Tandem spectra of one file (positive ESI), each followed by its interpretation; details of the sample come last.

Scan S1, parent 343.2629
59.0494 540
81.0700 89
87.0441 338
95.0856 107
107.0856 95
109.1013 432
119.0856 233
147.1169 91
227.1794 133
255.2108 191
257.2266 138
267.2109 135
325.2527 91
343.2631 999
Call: Composition C23H35O2+; not identified further. Estimated probability 0.99. Elutes at 5.7 min.
Peak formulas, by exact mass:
m/z 59.0494 C3H7O+
m/z 81.0700 C6H9+
m/z 87.0441 C4H7O2+
m/z 95.0856 C7H11+
m/z 107.0856 C8H11+
m/z 109.1013 C8H13+
m/z 119.0856 C9H11+
m/z 147.1169 C11H15+
m/z 227.1794 C17H23+
m/z 255.2108 C19H27+ loss of C4H8O2
m/z 257.2266 C19H29+ loss of C4H6O2
m/z 267.2109 C20H27+ loss of C3H8O2
m/z 325.2527 C23H33O+ loss of H2O
m/z 343.2631 precursor

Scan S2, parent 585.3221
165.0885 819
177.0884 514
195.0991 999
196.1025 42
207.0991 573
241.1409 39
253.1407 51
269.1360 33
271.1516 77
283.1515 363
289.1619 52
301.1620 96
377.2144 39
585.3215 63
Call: Not annotated. Elutes at 4.7 min.

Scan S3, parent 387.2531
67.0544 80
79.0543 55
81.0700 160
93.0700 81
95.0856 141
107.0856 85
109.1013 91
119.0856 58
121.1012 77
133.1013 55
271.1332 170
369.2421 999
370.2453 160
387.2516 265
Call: Composition C24H35O4+; not identified further. Estimated probability 0.99. Elutes at 5.3 min.
Peak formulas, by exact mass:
m/z 67.0544 C5H7+
m/z 79.0543 C6H7+
m/z 81.0700 C6H9+
m/z 93.0700 C7H9+
m/z 95.0856 C7H11+
m/z 107.0856 C8H11+
m/z 109.1013 C8H13+
m/z 119.0856 C9H11+
m/z 271.1332 C17H19O3+
m/z 369.2421 C24H33O3+ loss of H2O
m/z 387.2516 precursor

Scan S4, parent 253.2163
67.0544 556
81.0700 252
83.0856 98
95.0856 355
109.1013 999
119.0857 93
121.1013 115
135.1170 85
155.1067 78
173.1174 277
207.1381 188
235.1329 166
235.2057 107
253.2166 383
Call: Composition C16H29O2+; not identified further. Estimated probability 1.00. Elutes at 5.3 min.
Peak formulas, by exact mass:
m/z 67.0544 C5H7+
m/z 81.0700 C6H9+
m/z 83.0856 C6H11+
m/z 95.0856 C7H11+
m/z 109.1013 C8H13+
m/z 119.0857 C9H11+
m/z 135.1170 C10H15+
m/z 155.1067 C9H15O2+ loss of C7H14
m/z 235.2057 C16H27O+ loss of H2O
m/z 253.2166 precursor

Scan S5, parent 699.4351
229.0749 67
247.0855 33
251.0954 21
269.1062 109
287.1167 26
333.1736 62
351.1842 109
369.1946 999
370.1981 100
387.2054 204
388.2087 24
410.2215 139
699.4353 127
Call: Not annotated. Elutes at 4.6 min.

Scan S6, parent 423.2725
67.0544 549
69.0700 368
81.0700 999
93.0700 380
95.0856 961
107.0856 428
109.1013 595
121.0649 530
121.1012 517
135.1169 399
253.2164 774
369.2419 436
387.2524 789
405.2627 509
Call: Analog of Isomuronic acid (CC(=O)CCCCCCCCCCCCCC1OC(=O)C(C)=C1C(=O)O); mass difference +56.0262, +C3H4O. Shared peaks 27, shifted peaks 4. Likely C24H38O6, observed as [M+H]+. The scaffold is a hypothesis. Elutes at 5.3 min.
Peak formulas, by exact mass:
m/z 67.0544 C5H7+
m/z 69.0700 C5H9+
m/z 81.0700 C6H9+
m/z 93.0700 C7H9+
m/z 95.0856 C7H11+
m/z 107.0856 C8H11+
m/z 109.1013 C8H13+
m/z 121.0649 C8H9O+
m/z 135.1169 C10H15+
m/z 369.2419 C24H33O3+ loss of 3 H2O
m/z 387.2524 C24H35O4+ loss of 2 H2O
m/z 405.2627 C24H37O5+ loss of H2O

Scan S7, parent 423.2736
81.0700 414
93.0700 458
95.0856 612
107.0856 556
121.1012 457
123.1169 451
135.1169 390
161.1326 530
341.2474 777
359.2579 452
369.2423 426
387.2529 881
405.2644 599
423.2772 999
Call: No confident match or formula. Elutes at 5.1 min.

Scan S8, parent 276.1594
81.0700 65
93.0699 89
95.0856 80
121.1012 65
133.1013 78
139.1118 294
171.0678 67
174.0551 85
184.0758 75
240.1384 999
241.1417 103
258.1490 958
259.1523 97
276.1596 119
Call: Composition C16H22NO3+; not identified further. Estimated probability 0.99. Elutes at 5.5 min.
Peak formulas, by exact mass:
m/z 81.0700 C6H9+
m/z 93.0699 C7H9+
m/z 95.0856 C7H11+
m/z 139.1118 C9H15O+
m/z 174.0551 C10H8NO2+
m/z 240.1384 C16H18NO+ loss of 2 H2O
m/z 258.1490 C16H20NO2+ loss of H2O
m/z 276.1596 precursor

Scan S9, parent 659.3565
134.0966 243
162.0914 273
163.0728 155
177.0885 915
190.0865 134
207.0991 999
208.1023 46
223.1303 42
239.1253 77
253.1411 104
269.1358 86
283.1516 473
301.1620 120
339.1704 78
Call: Unknown. Elutes at 5.3 min.

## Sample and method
Species: Alternaria
Mass spectrometer: Q Exactive
Material: fungal culture extract
Method: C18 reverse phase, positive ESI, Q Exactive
Extract: ethyl acetate
Time: 3 weeks
Dataset: Chemical and Genetic Fungal Diversity
Repository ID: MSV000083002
